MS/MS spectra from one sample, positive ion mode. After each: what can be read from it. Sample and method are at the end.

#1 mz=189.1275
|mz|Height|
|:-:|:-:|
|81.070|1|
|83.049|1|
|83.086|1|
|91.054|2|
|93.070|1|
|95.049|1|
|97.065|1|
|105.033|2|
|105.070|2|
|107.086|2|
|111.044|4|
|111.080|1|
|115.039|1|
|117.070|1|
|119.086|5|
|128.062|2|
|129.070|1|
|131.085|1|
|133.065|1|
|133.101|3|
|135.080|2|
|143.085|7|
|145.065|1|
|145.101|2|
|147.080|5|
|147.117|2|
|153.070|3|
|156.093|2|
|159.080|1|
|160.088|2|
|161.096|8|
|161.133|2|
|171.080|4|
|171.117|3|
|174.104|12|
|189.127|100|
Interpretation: Ion formula C13H17O+; adduct and structure open. Confidence 1.00. Elutes at 8.0 min.
Fragment ions: m/z 81.070 C6H9+; m/z 83.049 C5H7O+; m/z 83.086 C6H11+; m/z 91.054 C7H7+ (C6H10O lost); m/z 93.070 C7H9+ (C6H8O lost); m/z 95.049 C6H7O+ (C7H10 lost); m/z 97.065 C6H9O+ (C7H8 lost); m/z 105.033 C7H5O+ (C6H12 lost); m/z 105.070 C8H9+ (C5H8O lost); m/z 107.086 C8H11+ (C5H6O lost); m/z 111.080 C7H11O+ (C6H6 lost); m/z 117.070 C9H9+ (C4H8O lost); m/z 119.086 C9H11+ (C4H6O lost); m/z 128.062 C10H8+•; m/z 129.070 C10H9+ (C3H8O lost); m/z 131.085 C10H11+ (C3H6O lost); m/z 133.065 C9H9O+ (C4H8 lost); m/z 133.101 C10H13+ (C3H4O lost); m/z 135.080 C9H11O+ (C4H6 lost); m/z 143.085 C11H11+ (C2H6O lost); m/z 145.065 C10H9O+ (C3H8 lost); m/z 145.101 C11H13+ (C2H4O lost); m/z 147.080 C10H11O+ (C3H6 lost); m/z 147.117 C11H15+ (C2H2O lost); m/z 156.093 C12H12+•; m/z 159.080 C11H11O+ (C2H6 lost); m/z 160.088 C11H12O+•; m/z 161.096 C11H13O+ (C2H4 lost); m/z 161.133 C12H17+ (CO lost); m/z 171.117 C13H15+ (H2O lost); m/z 174.104 C12H14O+•; m/z 189.127 C13H17O+ (precursor)

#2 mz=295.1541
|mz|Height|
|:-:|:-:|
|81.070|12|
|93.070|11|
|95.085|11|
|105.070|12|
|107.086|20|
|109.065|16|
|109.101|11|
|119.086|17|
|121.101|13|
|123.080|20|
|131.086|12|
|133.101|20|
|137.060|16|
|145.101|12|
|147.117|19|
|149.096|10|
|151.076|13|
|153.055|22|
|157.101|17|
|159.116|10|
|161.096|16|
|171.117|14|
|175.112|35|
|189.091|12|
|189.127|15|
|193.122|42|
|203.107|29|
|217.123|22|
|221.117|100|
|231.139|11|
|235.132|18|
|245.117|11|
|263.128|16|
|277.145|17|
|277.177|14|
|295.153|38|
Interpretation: Ion formula C16H23O5+; adduct and structure open. Confidence 0.99. Elutes at 8.0 min.
Fragment ions: m/z 81.070 C6H9+; m/z 93.070 C7H9+; m/z 95.085 C7H11+; m/z 105.070 C8H9+; m/z 107.086 C8H11+; m/z 109.065 C7H9O+; m/z 109.101 C8H13+; m/z 119.086 C9H11+; m/z 121.101 C9H13+; m/z 123.080 C8H11O+; m/z 131.086 C10H11+; m/z 133.101 C10H13+; m/z 137.060 C8H9O2+; m/z 145.101 C11H13+; m/z 147.117 C11H15+; m/z 149.096 C10H13O+; m/z 151.076 C9H11O2+; m/z 153.055 C8H9O3+; m/z 157.101 C12H13+; m/z 159.116 C12H15+; m/z 161.096 C11H13O+; m/z 171.117 C13H15+; m/z 175.112 C12H15O+; m/z 189.091 C12H13O2+; m/z 189.127 C13H17O+; m/z 193.122 C12H17O2+; m/z 203.107 C13H15O2+ (C3H8O3 lost); m/z 217.123 C14H17O2+ (C2H6O3 lost); m/z 221.117 C13H17O3+ (C3H6O2 lost); m/z 231.139 C15H19O2+ (CH2O2 + H2O lost); m/z 245.117 C15H17O3+ (CH6O2 lost); m/z 263.128 C15H19O4+ (CH4O lost); m/z 295.153 C16H23O5+ (precursor)

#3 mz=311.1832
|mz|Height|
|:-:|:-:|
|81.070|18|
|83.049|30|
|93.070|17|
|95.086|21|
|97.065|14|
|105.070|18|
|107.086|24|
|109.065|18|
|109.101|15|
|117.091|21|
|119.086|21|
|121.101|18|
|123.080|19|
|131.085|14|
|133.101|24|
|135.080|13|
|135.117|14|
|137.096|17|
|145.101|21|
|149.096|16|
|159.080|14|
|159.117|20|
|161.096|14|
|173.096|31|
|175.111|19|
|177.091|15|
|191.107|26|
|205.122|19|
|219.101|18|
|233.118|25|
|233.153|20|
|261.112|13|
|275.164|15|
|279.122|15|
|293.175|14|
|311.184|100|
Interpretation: Ion formula C15H28NaO5+; adduct and structure open. This ion alone may not settle the call. Confidence 0.95. Elutes at 8.1 min.
Fragment ions: m/z 81.070 C6H9+; m/z 83.049 C5H7O+; m/z 93.070 C7H9+; m/z 95.086 C7H11+; m/z 97.065 C6H9O+; m/z 105.070 C8H9+; m/z 107.086 C8H11+; m/z 109.065 C7H9O+; m/z 109.101 C8H13+; m/z 117.091 C6H13O2+; m/z 119.086 C9H11+; m/z 121.101 C9H13+; m/z 123.080 C8H11O+; m/z 131.085 C10H11+; m/z 133.101 C10H13+; m/z 135.080 C9H11O+; m/z 135.117 C10H15+; m/z 137.096 C9H13O+; m/z 145.101 C11H13+; m/z 149.096 C10H13O+; m/z 159.080 C11H11O+; m/z 159.117 C12H15+; m/z 161.096 C11H13O+; m/z 173.096 C12H13O+; m/z 175.111 C12H15O+; m/z 191.107 C12H15O2+; m/z 205.122 C13H17O2+; m/z 233.153 C15H21O2+ (H7NaO3 lost); m/z 311.184 C15H28NaO5+ (precursor)

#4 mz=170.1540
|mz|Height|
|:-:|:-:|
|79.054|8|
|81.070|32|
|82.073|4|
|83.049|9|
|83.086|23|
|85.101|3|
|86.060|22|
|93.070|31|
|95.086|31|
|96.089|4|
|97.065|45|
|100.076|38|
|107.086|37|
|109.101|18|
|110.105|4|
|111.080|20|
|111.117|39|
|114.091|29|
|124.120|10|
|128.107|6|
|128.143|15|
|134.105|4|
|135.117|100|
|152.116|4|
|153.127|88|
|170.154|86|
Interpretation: Ion formula C10H20NO+; adduct and structure open. Confidence 1.00. Elutes at 8.1 min.
Fragment ions: m/z 79.054 C6H7+ (C4H13NO lost); m/z 81.070 C6H9+ (C4H11NO lost); m/z 83.049 C5H7O+ (C5H13N lost); m/z 83.086 C6H11+ (C4H9NO lost); m/z 86.060 C4H8NO+ (C6H12 lost); m/z 93.070 C7H9+ (C3H11NO lost); m/z 95.086 C7H11+ (C3H9NO lost); m/z 97.065 C6H9O+ (C4H11N lost); m/z 100.076 C5H10NO+ (C5H10 lost); m/z 107.086 C8H11+ (C2H9NO lost); m/z 109.101 C8H13+ (C2H7NO lost); m/z 111.080 C7H11O+ (C3H9N lost); m/z 111.117 C8H15+ (C2H5NO lost); m/z 114.091 C6H12NO+ (C4H8 lost); m/z 128.107 C7H14NO+ (C3H6 lost); m/z 128.143 C8H18N+ (C2H2O lost); m/z 135.117 C10H15+ (H2O + NH3 lost); m/z 153.127 C10H17O+ (NH3 lost); m/z 170.154 C10H20NO+ (precursor)

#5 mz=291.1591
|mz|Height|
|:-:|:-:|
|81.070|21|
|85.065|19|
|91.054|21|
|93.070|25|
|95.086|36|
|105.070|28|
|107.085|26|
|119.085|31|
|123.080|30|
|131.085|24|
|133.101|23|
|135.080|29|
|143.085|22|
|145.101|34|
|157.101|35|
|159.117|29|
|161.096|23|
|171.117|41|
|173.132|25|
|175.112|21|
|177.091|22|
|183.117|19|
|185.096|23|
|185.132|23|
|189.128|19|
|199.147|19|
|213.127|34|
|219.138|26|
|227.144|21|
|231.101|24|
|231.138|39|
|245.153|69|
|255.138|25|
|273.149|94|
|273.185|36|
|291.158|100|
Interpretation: Ion formula C17H23O4+; adduct and structure open. Confidence 1.00. Elutes at 8.2 min.
Fragment ions: m/z 81.070 C6H9+; m/z 85.065 C5H9O+; m/z 91.054 C7H7+; m/z 93.070 C7H9+; m/z 95.086 C7H11+; m/z 105.070 C8H9+; m/z 107.085 C8H11+; m/z 119.085 C9H11+; m/z 123.080 C8H11O+; m/z 131.085 C10H11+; m/z 133.101 C10H13+; m/z 135.080 C9H11O+; m/z 143.085 C11H11+; m/z 145.101 C11H13+; m/z 157.101 C12H13+; m/z 159.117 C12H15+; m/z 161.096 C11H13O+; m/z 171.117 C13H15+; m/z 173.132 C13H17+; m/z 175.112 C12H15O+; m/z 177.091 C11H13O2+; m/z 183.117 C14H15+; m/z 185.096 C13H13O+; m/z 185.132 C14H17+; m/z 189.128 C13H17O+; m/z 199.147 C15H19+ (C2H4O4 lost); m/z 213.127 C15H17O+ (C2H6O3 lost); m/z 219.138 C14H19O2+ (C3H4O2 lost); m/z 227.144 C16H19O+ (CH2O2 + H2O lost); m/z 231.101 C14H15O3+ (C3H8O lost); m/z 231.138 C15H19O2+ (C2H4O2 lost); m/z 245.153 C16H21O2+ (CH2O2 lost); m/z 255.138 C17H19O2+ (2 H2O lost); m/z 273.149 C17H21O3+ (H2O lost); m/z 291.158 C17H23O4+ (precursor)

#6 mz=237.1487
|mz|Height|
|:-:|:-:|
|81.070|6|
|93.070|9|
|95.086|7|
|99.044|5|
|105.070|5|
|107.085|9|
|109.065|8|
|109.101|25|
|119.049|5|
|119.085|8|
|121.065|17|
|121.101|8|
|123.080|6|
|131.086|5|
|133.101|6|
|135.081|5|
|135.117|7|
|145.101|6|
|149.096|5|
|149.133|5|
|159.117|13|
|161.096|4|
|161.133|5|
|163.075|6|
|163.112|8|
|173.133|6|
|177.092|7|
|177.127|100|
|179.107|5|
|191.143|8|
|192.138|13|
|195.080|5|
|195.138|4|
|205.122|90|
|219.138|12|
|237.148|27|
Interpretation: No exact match. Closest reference: Methyl jasmonate, CCC=CCC1C(=O)CCC1CC(=O)OC ([M+H]+ 225.1485), shifted by +12.0000 (+C). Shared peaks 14, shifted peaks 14. So [M+H]+ of C14H20O3. The link is tentative. Elutes at 8.2 min.
Fragment ions: m/z 81.070 C6H9+; m/z 93.070 C7H9+; m/z 95.086 C7H11+; m/z 105.070 C8H9+; m/z 107.085 C8H11+; m/z 109.065 C7H9O+; m/z 109.101 C8H13+; m/z 119.085 C9H11+; m/z 121.065 C8H9O+; m/z 121.101 C9H13+; m/z 123.080 C8H11O+; m/z 131.086 C10H11+; m/z 133.101 C10H13+; m/z 135.081 C9H11O+; m/z 135.117 C10H15+; m/z 145.101 C11H13+ (C3H8O3 lost); m/z 149.096 C10H13O+ (C4H8O2 lost); m/z 149.133 C11H17+ (C3H4O3 lost); m/z 159.117 C12H15+ (C2H6O3 lost); m/z 161.096 C11H13O+ (C3H8O2 lost); m/z 161.133 C12H17+ (C2H4O3 lost); m/z 163.075 C10H11O2+ (C4H10O lost); m/z 163.112 C11H15O+ (C3H6O2 lost); m/z 173.133 C13H17+ (CH2O2 + H2O lost); m/z 177.127 C12H17O+ (C2H4O2 lost); m/z 205.122 C13H17O2+ (CH4O lost); m/z 219.138 C14H19O2+ (H2O lost); m/z 237.148 C14H21O3+ (precursor)

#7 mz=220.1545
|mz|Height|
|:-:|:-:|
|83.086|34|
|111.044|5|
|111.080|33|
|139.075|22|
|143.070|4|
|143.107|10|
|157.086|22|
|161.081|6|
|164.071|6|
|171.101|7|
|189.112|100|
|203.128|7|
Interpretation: Likely formula C10H18O4 ([M+NH4]+, ion C10H22NO4+). Confidence 0.98. Elutes at 8.3 min.
Ranked candidates for C10H18O4 [M+NH4]+: Dimethyl suberate, COC(=O)CCCCCCC(=O)OC: 0.43; COC(=O)CCCCCCCC(=O)O: 0.04; Sebacic acid, O=C(O)CCCCCCCCC(=O)O: 0.03; something else: 0.50
Fragment ions: m/z 83.086 C6H11+; m/z 111.044 C6H7O2+; m/z 111.080 C7H11O+; m/z 139.075 C8H11O2+ (C2H11NO2 lost); m/z 143.070 C7H11O3+ (C3H11NO lost); m/z 143.107 C8H15O2+ (C2H7NO2 lost); m/z 157.086 C8H13O3+ (C2H9NO lost); m/z 161.081 C7H13O4+ (C3H9N lost); m/z 171.101 C9H15O3+ (CH7NO lost); m/z 189.112 C9H17O4+ (CH5N lost); m/z 203.128 C10H19O4+ (NH3 lost)

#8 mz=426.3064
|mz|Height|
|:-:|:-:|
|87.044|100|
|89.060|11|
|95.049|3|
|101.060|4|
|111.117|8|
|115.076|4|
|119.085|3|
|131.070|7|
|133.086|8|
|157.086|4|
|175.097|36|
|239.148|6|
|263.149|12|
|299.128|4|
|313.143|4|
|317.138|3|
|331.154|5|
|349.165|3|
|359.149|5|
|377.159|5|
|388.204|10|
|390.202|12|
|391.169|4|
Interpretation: Likely formula C20H40O8 ([M+NH4]+, ion C20H44NO8+). Confidence 0.93. Elutes at 8.3 min.
Fragment ions: m/z 87.044 C4H7O2+; m/z 89.060 C4H9O2+; m/z 111.117 C8H15+; m/z 131.070 C6H11O3+; m/z 133.086 C6H13O3+; m/z 175.097 C8H15O4+; m/z 239.148 C10H23O6+

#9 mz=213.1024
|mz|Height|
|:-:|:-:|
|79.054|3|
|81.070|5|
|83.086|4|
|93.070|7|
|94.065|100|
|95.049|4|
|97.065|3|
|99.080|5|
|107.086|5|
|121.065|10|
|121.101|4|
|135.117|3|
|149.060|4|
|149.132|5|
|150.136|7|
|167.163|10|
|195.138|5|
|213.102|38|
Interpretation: 1,3-Diphenylurea, O=C(Nc1ccccc1)Nc1ccccc1; C13H12N2O, [M+H]+. No standard was run. Confidence 0.96. Elutes at 8.3 min.
Ranked candidates for C13H12N2O [M+H]+: 1,3-Diphenylurea, O=C(Nc1ccccc1)Nc1ccccc1: 0.96; something else: 0.04
Fragment ions: m/z 81.070 C6H9+; m/z 93.070 C7H9+; m/z 94.065 C6H8N+ from *Nc1ccccc1; m/z 121.065 C8H9O+ (C5H4N2 lost); m/z 213.102 C13H13N2O+ (precursor)

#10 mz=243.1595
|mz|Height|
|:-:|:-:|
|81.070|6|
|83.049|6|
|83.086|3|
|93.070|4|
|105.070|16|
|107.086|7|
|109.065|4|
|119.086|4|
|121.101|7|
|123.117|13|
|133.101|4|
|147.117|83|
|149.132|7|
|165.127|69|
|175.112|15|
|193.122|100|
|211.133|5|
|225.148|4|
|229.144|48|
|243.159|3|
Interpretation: Ion formula C13H23O4+; adduct and structure open. Confidence 1.00. Elutes at 8.4 min.
Fragment ions: m/z 81.070 C6H9+; m/z 83.049 C5H7O+; m/z 93.070 C7H9+; m/z 105.070 C8H9+; m/z 107.086 C8H11+; m/z 109.065 C7H9O+; m/z 119.086 C9H11+; m/z 121.101 C9H13+; m/z 123.117 C9H15+; m/z 147.117 C11H15+ (C2H8O4 lost); m/z 149.132 C11H17+ (C2H6O4 lost); m/z 165.127 C11H17O+ (C2H6O3 lost); m/z 175.112 C12H15O+ (CH8O3 lost); m/z 193.122 C12H17O2+ (CH6O2 lost); m/z 211.133 C12H19O3+ (CH4O lost); m/z 229.144 C12H21O4+ (CH2 lost); m/z 243.159 C13H23O4+ (precursor)

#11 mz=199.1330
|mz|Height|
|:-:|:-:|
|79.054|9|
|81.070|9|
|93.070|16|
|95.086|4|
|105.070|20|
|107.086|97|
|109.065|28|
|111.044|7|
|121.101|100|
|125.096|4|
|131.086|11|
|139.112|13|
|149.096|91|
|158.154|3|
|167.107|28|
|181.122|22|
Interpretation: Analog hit: Methyl jasmonate | CCC=CCC1C(=O)CCC1CC(=O)OC | [M+H]+ | delta -26.0157 | -C2H2. (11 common, 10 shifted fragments) Ion C11H19O3+, neutral C11H18O3. The link is tentative. Elutes at 8.4 min.
Fragment ions: m/z 79.054 C6H7+; m/z 81.070 C6H9+; m/z 93.070 C7H9+; m/z 95.086 C7H11+; m/z 105.070 C8H9+ (C3H10O3 lost); m/z 107.086 C8H11+ (C3H8O3 lost); m/z 109.065 C7H9O+ (C4H10O2 lost); m/z 111.044 C6H7O2+ (C5H12O lost); m/z 121.101 C9H13+ (C2H6O3 lost); m/z 125.096 C8H13O+ (C3H6O2 lost); m/z 131.086 C10H11+ (CH8O3 lost); m/z 139.112 C9H15O+ (C2H4O2 lost); m/z 149.096 C10H13O+ (CH6O2 lost); m/z 167.107 C10H15O2+ (CH4O lost); m/z 181.122 C11H17O2+ (H2O lost)

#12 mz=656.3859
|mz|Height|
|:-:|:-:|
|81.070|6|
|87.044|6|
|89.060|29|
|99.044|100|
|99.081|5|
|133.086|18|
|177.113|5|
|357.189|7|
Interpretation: Likely formula C30H54O14 ([M+NH4]+, ion C30H58NO14+). Confidence 0.97. Elutes at 8.4 min.
Fragment ions: m/z 81.070 C6H9+; m/z 87.044 C4H7O2+; m/z 89.060 C4H9O2+; m/z 99.044 C5H7O2+; m/z 99.081 C6H11O+; m/z 133.086 C6H13O3+; m/z 177.113 C8H17O4+

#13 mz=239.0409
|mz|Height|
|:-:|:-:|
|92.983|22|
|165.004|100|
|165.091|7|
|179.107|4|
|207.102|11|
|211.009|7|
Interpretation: Ion formula C8H15O4S2+; adduct and structure open. This ion alone may not settle the call. Confidence 0.93. Elutes at 8.5 min.
Fragment ions: m/z 92.983 C2H5S2+; m/z 165.004 C5H9O2S2+ (C3H6O2 lost); m/z 211.009 C6H11O4S2+ (C2H4 lost)

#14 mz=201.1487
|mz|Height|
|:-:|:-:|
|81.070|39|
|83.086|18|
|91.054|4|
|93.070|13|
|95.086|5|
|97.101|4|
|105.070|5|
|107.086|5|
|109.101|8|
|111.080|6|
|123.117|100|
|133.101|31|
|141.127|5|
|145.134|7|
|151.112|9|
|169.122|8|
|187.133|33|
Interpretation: Likely formula C11H20O3 ([M+H]+, ion C11H21O3+). Confidence 0.99. Elutes at 8.5 min.
Ranked candidates for C11H20O3 [M+H]+: Methyl 9-oxodecanoate, COC(=O)CCCCCCCC(C)=O: 0.43; methyl (2S,4S,6R)-2,4,6-trimethyl-7-oxoheptanoate, COC(=O)C(C)CC(C)CC(C)C=O: 0.05; something else: 0.52
Fragment ions: m/z 81.070 C6H9+; m/z 83.086 C6H11+; m/z 93.070 C7H9+; m/z 95.086 C7H11+; m/z 105.070 C8H9+ (C3H12O3 lost); m/z 107.086 C8H11+ (C3H10O3 lost); m/z 109.101 C8H13+ (C3H8O3 lost); m/z 111.080 C7H11O+ (C4H10O2 lost); m/z 123.117 C9H15+ (C2H6O3 lost); m/z 133.101 C10H13+ (CH8O3 lost); m/z 141.127 C9H17O+ (C2H4O2 lost); m/z 151.112 C10H15O+ (CH6O2 lost); m/z 169.122 C10H17O2+ (CH4O lost); m/z 187.133 C10H19O3+ (CH2 lost)

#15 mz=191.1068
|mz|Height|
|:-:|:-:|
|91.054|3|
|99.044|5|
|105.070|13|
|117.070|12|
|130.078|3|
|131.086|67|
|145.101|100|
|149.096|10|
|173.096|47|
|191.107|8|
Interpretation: Ion formula C12H15O2+; adduct and structure open. Confidence 1.00. Elutes at 8.5 min.
Fragment ions: m/z 99.044 C5H7O2+ (C7H8 lost); m/z 105.070 C8H9+ (C4H6O2 lost); m/z 117.070 C9H9+ (C3H6O2 lost); m/z 131.086 C10H11+ (C2H4O2 lost); m/z 145.101 C11H13+ (CH2O2 lost); m/z 149.096 C10H13O+ (C2H2O lost); m/z 173.096 C12H13O+ (H2O lost); m/z 191.107 C12H15O2+ (precursor)

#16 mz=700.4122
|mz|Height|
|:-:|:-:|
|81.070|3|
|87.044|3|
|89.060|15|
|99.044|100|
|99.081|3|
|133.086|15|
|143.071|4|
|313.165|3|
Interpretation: Likely formula C32H58O15 ([M+NH4]+, ion C32H62NO15+). Likely class: Carboxylic acids and derivatives. Confidence 0.99. Elutes at 8.5 min.
Fragment ions: m/z 89.060 C4H9O2+; m/z 99.044 C5H7O2+; m/z 133.086 C6H13O3+; m/z 143.071 C7H11O3+

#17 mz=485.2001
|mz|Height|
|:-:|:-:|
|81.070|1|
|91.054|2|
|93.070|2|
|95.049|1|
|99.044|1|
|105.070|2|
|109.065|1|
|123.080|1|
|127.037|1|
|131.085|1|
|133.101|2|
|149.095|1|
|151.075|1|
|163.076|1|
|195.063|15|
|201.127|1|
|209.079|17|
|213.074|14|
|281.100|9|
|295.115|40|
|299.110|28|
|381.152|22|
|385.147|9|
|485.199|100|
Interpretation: Likely formula C21H34O11 ([M+Na]+, ion C21H34NaO11+). Confidence 0.98. Elutes at 8.5 min.
Ranked candidates for C21H34O11 [M+Na]+: COC(=O)CC(C)OC(=O)CC(C)OC(=O)CC(C)OC(=O)CC(C)OC(=O)CC(C)O (in silico): 0.23; something else: 0.77
Fragment ions: m/z 91.054 C7H7+; m/z 93.070 C7H9+; m/z 195.063 C8H12NaO4+; m/z 209.079 C9H14NaO4+; m/z 213.074 C8H14NaO5+; m/z 281.100 C12H18NaO6+; m/z 295.115 C13H20NaO6+; m/z 299.110 C12H20NaO7+; m/z 381.152 C17H26NaO8+; m/z 385.147 C16H26NaO9+; m/z 485.199 C21H34NaO11+ (precursor)

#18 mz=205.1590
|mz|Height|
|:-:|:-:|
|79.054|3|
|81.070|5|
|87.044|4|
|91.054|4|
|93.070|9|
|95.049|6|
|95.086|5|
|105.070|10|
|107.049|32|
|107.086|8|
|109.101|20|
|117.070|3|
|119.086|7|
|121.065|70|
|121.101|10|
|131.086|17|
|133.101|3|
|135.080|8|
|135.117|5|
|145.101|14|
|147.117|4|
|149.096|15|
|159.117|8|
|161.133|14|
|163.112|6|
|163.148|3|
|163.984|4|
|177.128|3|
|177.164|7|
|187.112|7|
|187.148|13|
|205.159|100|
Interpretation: Ion formula C14H21O+; adduct and structure open. Confidence 1.00. Elutes at 8.5 min.
Fragment ions: m/z 81.070 C6H9+; m/z 91.054 C7H7+; m/z 93.070 C7H9+; m/z 95.049 C6H7O+; m/z 95.086 C7H11+; m/z 105.070 C8H9+; m/z 107.049 C7H7O+ (C7H14 lost); m/z 107.086 C8H11+ (C6H10O lost); m/z 109.101 C8H13+ (C6H8O lost); m/z 119.086 C9H11+ (C5H10O lost); m/z 121.065 C8H9O+ (C6H12 lost); m/z 121.101 C9H13+ (C5H8O lost); m/z 131.086 C10H11+ (C4H10O lost); m/z 135.080 C9H11O+ (C5H10 lost); m/z 135.117 C10H15+ (C4H6O lost); m/z 145.101 C11H13+ (C3H8O lost); m/z 147.117 C11H15+ (C3H6O lost); m/z 149.096 C10H13O+ (C4H8 lost); m/z 159.117 C12H15+ (C2H6O lost); m/z 161.133 C12H17+ (C2H4O lost); m/z 163.112 C11H15O+ (C3H6 lost); m/z 177.128 C12H17O+ (C2H4 lost); m/z 177.164 C13H21+ (CO lost); m/z 187.148 C14H19+ (H2O lost); m/z 205.159 C14H21O+ (precursor)

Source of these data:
Source given for the study: environmental samples
Instrument: Q Exactive
Preparation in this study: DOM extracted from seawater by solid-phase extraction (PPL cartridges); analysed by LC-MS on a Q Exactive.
Study design: Non-targeted metabolomics of dissolved organic matter extracted from coral reef seawater in Curacao. The runs are environmental samples with blanks and a pooled QC, and no experimental groups are defined.
Run details: material: coral reef seawater dissolved organic matter; setting: coral reef; method: Q Exactive LC-MS; extract: solid-phase extraction (PPL)
Project: DOM - Curacao Coral Reef
